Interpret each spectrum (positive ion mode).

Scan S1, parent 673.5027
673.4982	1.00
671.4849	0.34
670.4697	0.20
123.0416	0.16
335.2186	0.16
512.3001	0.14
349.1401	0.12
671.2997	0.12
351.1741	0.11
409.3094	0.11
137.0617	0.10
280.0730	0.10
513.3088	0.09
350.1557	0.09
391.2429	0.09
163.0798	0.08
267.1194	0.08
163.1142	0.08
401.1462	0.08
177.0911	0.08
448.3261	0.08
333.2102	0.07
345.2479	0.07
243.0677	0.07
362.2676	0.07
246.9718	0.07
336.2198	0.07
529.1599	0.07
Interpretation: Unassigned. tR 728 s.

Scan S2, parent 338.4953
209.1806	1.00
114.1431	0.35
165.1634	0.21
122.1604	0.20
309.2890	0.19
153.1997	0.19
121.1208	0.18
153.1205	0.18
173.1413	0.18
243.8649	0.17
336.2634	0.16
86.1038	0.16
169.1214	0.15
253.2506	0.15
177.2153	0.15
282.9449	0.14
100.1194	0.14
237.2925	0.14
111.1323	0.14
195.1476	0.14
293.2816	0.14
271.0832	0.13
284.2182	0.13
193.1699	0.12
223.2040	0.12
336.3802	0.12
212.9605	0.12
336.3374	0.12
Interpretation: Unknown. tR 753 s.

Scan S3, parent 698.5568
262.2538	1.00 <C18H32N+>
680.5444	0.38 <C40H74NO7+ (loss of H2O)>
518.4951	0.33 <C34H64NO2+ (loss of C6H12O6)>
681.5508	0.23 <C40H75NO7+•>
263.2548	0.21
519.4976	0.21
280.2621	0.09 <C18H34NO+>
500.4860	0.06
250.2527	0.05 <C17H32N+>
520.5010	0.05
281.2671	0.03
573.4974	0.03
682.5589	0.03
501.4891	0.03
147.1171	0.02
135.1232	0.02
Interpretation: Likely formula C40H75NO8 ([M+H]+, ion C40H76NO8+). Likely class: Sphingolipids. Confidence 0.97. tR 710 s.

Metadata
Organism: Citrus sinensis
Mass spectrometer: maXis 4G
Study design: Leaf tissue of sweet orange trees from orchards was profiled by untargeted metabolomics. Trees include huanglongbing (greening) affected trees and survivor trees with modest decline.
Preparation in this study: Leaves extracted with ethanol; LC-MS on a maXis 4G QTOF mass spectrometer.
Method: maXis 4G LC-MS
Extract: ethanol
Material: leaf
Study: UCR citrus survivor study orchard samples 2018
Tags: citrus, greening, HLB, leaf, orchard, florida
